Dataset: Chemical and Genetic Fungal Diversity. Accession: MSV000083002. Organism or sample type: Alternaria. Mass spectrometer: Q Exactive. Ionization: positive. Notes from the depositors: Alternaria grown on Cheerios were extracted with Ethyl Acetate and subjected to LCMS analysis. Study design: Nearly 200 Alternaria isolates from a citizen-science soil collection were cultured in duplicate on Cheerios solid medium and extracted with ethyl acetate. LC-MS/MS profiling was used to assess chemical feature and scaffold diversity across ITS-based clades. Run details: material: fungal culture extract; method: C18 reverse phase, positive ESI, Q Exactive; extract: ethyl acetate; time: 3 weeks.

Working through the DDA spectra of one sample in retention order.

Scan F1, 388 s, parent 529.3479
intense, > 50 % | 529.3488 [precursor]
moderate, 15–50 % | 225.1091 [C10H18NaO4+]
faint, ≤ 15 % | 67.0541	95.0488	95.0853	102.0911	119.0852 [C9H11+]	198.9747	226.1119	238.1214	260.1040	283.1687 [C19H23O2+]	292.0941	332.1430	347.2177 [C19H32NaO4+]	407.2585	441.3325 [C27H46NaO3+]	467.3500 [C29H48NaO3+]	471.3062 [C27H44NaO5+]	485.3613	511.3384 [C30H48NaO5+]	512.3401
-> Ion C30H50NaO6+, likely [M+Na]+ of C30H50O6; structure open. (p = 0.98)

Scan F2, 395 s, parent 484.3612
intense, > 50 % | 84.0806 [C5H10N+]	130.0860 [C6H12NO2+]	222.1330 [C9H20NO5+]	484.3630 [precursor]
moderate, 15–50 % | 102.0547 [C4H8NO2+]	176.1277 [C8H18NO3+]	313.2722 [C19H37O3+]
faint, ≤ 15 % | 55.0544 [C4H7+]	57.0700 [C4H9+]	58.0652 [C3H8N+]	59.0493	67.0542 [C5H7+]	69.0700 [C5H9+]	71.0855 [C5H11+]	81.0697 [C6H9+]	83.0850 [C6H11+]	85.0839	85.1009 [C6H13+]	89.0595	95.0852 [C7H11+]	97.1009 [C7H13+]	102.0913	107.0854	109.1008 [C8H13+]	123.1166	125.0958	131.0894	155.0095	156.1375	223.1364	287.0562	337.2741	394.1694	412.1778	438.3581	444.2168
-> Ion C27H50NO6+, likely [M+H]+ of C27H49NO6; structure open. (p = 0.89)

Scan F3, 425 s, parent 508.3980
intense, > 50 % | 125.0958 [C8H13O+]	127.1115 [C8H15O+]
moderate, 15–50 % | 67.0543 [C5H7+]	69.0698 [C5H9+]	70.0586	71.0489 [C4H7O+]	81.0697 [C6H9+]	83.0854 [C6H11+]	93.0696 [C7H9+]	95.0853 [C7H11+]	97.1009 [C7H13+]	107.0853 [C8H11+]	109.1009 [C8H13+]	119.0854 [C9H11+]	121.1009	123.1166 [C9H15+]	133.1008 [C10H13+]	135.1164 [C10H15+]	147.1162 [C11H15+]	149.1322 [C11H17+]	155.1062 [C9H15O2+]	159.1166 [C12H15+]	161.1325 [C12H17+]	173.1319 [C13H17+]	183.1372 [C11H19O2+]	211.1691 [C13H23O2+]	437.3406 [C30H45O2+]	455.3513 [C30H47O3+]
faint, ≤ 15 % | 105.0697 [C8H9+]	135.0800 [C9H11O+]	145.1011 [C11H13+]	175.1476 [C13H19+]	267.2096 [C20H27+]	367.3194 [C23H43O3+]	422.2226	473.3611 [C30H49O4+]
-> Composition C30H54NO5+; not identified further. (p = 1.00)

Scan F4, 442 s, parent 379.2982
intense, > 50 % | 379.2982 [precursor]
moderate, 15–50 % | 57.0700 [C4H9+]	69.0698 [C5H9+]	71.0854 [C5H11+]	83.0853 [C6H11+]	97.1009 [C7H13+]	179.0850 [C14H11+]	181.1007 [C14H13+]	193.1007 [C15H13+]	197.1319 [C15H17+]	207.1162 [C16H15+]	211.1111 [C15H15O+]	225.1268 [C16H17O+]	351.3035 [C26H39+]	361.2877 [C27H37+]
faint, ≤ 15 % | 55.0544 [C4H7+]	81.0697 [C6H9+]	85.1009 [C6H13+]	95.0853 [C7H11+]	109.1009 [C8H13+]	111.1165 [C8H15+]	141.0694 [C11H9+]	167.0850 [C13H11+]	169.1007 [C13H13+]	183.1162 [C14H15+]	195.1163 [C15H15+]	197.0956 [C14H13O+]	199.1112 [C14H15O+]	209.1319 [C16H17+]	213.1268 [C15H17O+]	221.1319 [C17H17+]	235.1475 [C18H19+]	252.1502 [C18H20O+•]	253.1576 [C18H21O+]	352.3068	362.2910
-> Composition C27H39O+; not identified further. (p = 0.92)

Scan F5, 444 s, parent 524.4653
intense, > 50 % | 81.0697 [C6H9+]	95.0853 [C7H11+]	109.1009 [C8H13+]	121.1009	135.1165 [C10H15+]	149.1322 [C11H17+]
moderate, 15–50 % | 67.0542 [C5H7+]	69.0699 [C5H9+]	83.0853 [C6H11+]	93.0697 [C7H9+]	107.0853 [C8H11+]	119.0852 [C9H11+]	123.1165 [C9H15+]	127.1114 [C8H15O+]	133.1011 [C10H13+]	137.1321 [C10H17+]	147.1165 [C11H15+]	153.1269 [C10H17O+]	159.1160 [C12H15+]	161.1323 [C12H17+]	163.1481 [C12H19+]	173.1326 [C13H17+]	175.1479 [C13H19+]	177.1633 [C13H21+]	182.1531 [C11H20NO+]	187.1474 [C14H19+]	189.1636 [C14H21+]	191.1789 [C14H23+]	195.1741 [C13H23O+]	203.1790 [C15H23+]	215.1797 [C16H23+]	217.1959	412.1822	425.3750
faint, ≤ 15 % | 105.0698 [C8H9+]	111.1167 [C8H15+]
-> Tentative composition C32H62NO4+. (p = 0.63)

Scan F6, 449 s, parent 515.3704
intense, > 50 % | 515.3691 [precursor]
moderate, 15–50 % | 497.3588 [C30H50NaO4+]
faint, ≤ 15 % | 71.0854 [C5H11+]	89.0596	121.0644	225.1088 [C10H18NaO4+]	381.2727	381.3151 [C27H41O+]	399.2856 [C24H40NaO3+]	411.3242 [C28H43O2+]	412.3271	427.3153	457.3271	474.2587	496.3456	498.3639
-> Tentative composition C30H52NaO5+. Another ion of the same compound would help confirm this. (p = 0.74)

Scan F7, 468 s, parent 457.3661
intense, > 50 % | 95.0853 [C7H11+]	109.1009 [C8H13+]	127.1114	371.2931
moderate, 15–50 % | 71.0490	81.0696 [C6H9+]	93.0696 [C7H9+]	99.0802 [C6H11O+]	105.0696 [C8H9+]	107.0852 [C8H11+]	119.0852 [C9H11+]	121.1008	123.1164 [C9H15+]	125.0957 [C8H13O+]	133.1008 [C10H13+]	135.1164 [C10H15+]	139.1113 [C9H15O+]	145.1008 [C11H13+]	147.1164 [C11H15+]	149.1320 [C11H17+]	155.1062	159.1163 [C12H15+]	161.1320 [C12H17+]	163.1476 [C12H19+]	165.1269 [C11H17O+]	173.1320 [C13H17+]	175.1476 [C13H19+]	183.1375	187.1476 [C14H19+]	189.1632 [C14H21+]	201.1632 [C15H21+]	215.1788 [C16H23+]	353.2826	421.3446 [C30H45O+]	439.3556 [C30H47O2+]	457.3665 [precursor]
-> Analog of 22-Hydoxy-2-hopen-1-one (CC(C)(O)C1CCC2(C)C1CCC1(C)C2CCC2C3(C)C(=O)C=CC(C)(C)C3CCC21C); mass difference +15.9949, +O. Ion C30H49O3+, neutral C30H48O3. Treat the relationship as a lead only.

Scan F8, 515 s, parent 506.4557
intense, > 50 % | 81.0697 [C6H9+]	95.0853 [C7H11+]	107.0852 [C8H11+]	109.1009 [C8H13+]	121.1008	149.1321 [C11H17+]
moderate, 15–50 % | 57.0700 [C4H9+]	67.0541 [C5H7+]	69.0698 [C5H9+]	83.0853 [C6H11+]	93.0698 [C7H9+]	97.1010 [C7H13+]	98.0597	119.0851 [C9H11+]	123.1167 [C9H15+]	133.1018 [C10H13+]	135.1167 [C10H15+]	137.1323 [C10H17+]	147.1168 [C11H15+]	153.1269 [C10H17O+]	159.1165 [C12H15+]	161.1317 [C12H17+]	163.1480 [C12H19+]	175.1473 [C13H19+]	177.1635 [C13H21+]	191.1795 [C14H23+]	217.1947 [C16H25+]	465.2918
faint, ≤ 15 % | 71.0489 [C4H7O+]	105.0696 [C8H9+]	127.1113 [C8H15O+]	139.1115 [C9H15O+]	173.1326 [C13H17+]	189.1631 [C14H21+]	203.1792 [C15H23+]	322.2374 [C19H32NO3+]
-> Composition C32H60NO3+; not identified further. (p = 0.98)

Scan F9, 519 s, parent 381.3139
intense, > 50 % | 213.1268 [C15H17O+]	363.3033 [C27H39+]
moderate, 15–50 % | 69.0698 [C5H9+]	97.1009 [C7H13+]	195.1164 [C15H15+]	201.1269 [C14H17O+]	209.1319 [C16H17+]	223.1474 [C17H19+]	227.1424 [C16H19O+]	237.1631 [C18H21+]	364.3069	381.3131 [precursor]
faint, ≤ 15 % | 55.0544 [C4H7+]	57.0700 [C4H9+]	71.0854 [C5H11+]	81.0697 [C6H9+]	83.0853 [C6H11+]	85.1009 [C6H13+]	95.0853 [C7H11+]	109.1008 [C8H13+]	111.1165 [C8H15+]	141.0696 [C11H9+]	143.0853 [C11H11+]	169.1008 [C13H13+]	178.0861	181.1005 [C14H13+]	183.1164 [C14H15+]	187.1111 [C13H15O+]	196.1198	197.1320 [C15H17+]	199.1113 [C14H15O+]	214.1301	215.1427 [C15H19O+]	236.1550	241.1577 [C17H21O+]	255.1736 [C18H23O+]
-> Composition C27H41O+; not identified further. (p = 0.99)

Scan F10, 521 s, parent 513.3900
intense, > 50 % | 513.3900 [precursor]
moderate, 15–50 % | 425.3376 [C27H46NaO2+]
faint, ≤ 15 % | 84.0807	95.0854 [C7H11+]	111.0415 [C4H8NaO2+]	181.0491	235.1293 [C12H20NaO3+]	426.3418	481.3670
-> Ion C31H54NaO4+, likely [M+Na]+ of C31H54O4; structure open. (p = 0.92)

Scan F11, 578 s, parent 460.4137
intense, > 50 % | 69.0698 [C5H9+]	81.0697 [C6H9+]	93.0697 [C7H9+]	95.0853 [C7H11+]	107.0853 [C8H11+]	109.1009 [C8H13+]	121.1009	135.1165 [C10H15+]
moderate, 15–50 % | 67.0542 [C5H7+]	83.0853 [C6H11+]	105.0696 [C8H9+]	119.0853 [C9H11+]	123.1166 [C9H15+]	133.1010 [C10H13+]	137.1321 [C10H17+]	147.1164 [C11H15+]	149.1322 [C11H17+]	159.1165 [C12H15+]	161.1320 [C12H17+]	163.1478 [C12H19+]	175.1478 [C13H19+]	191.1789 [C14H23+]
faint, ≤ 15 % | 55.0545 [C4H7+]	57.0701 [C4H9+]	71.0491 [C4H7O+]	79.0540 [C6H7+]	97.1011 [C7H13+]	111.1165 [C8H15+]	125.0958 [C8H13O+]	127.1115 [C8H15O+]	145.1006 [C11H13+]	173.1319 [C13H17+]	177.1634 [C13H21+]	187.1482 [C14H19+]	189.1633 [C14H21+]	203.1788 [C15H23+]
-> Ion C30H54NO2+, likely [M+NH4]+ of C30H50O2; structure open. Likely class: Prenol lipids. (p = 0.95).
Possible structures for C30H50O2 [M+NH4]+ (probability): diepoxysqualene, CC(=CCCC=C(C)CCC=C(C)CCC1OC1(C)C)CCC=C(C)CCC1OC1(C)C: 20% | CC(=CCCC=C(C)CCC1OC1(C)C)CCC=C(C)CCC=C(C)CCC1OC1(C)C: 3% | other: 77%
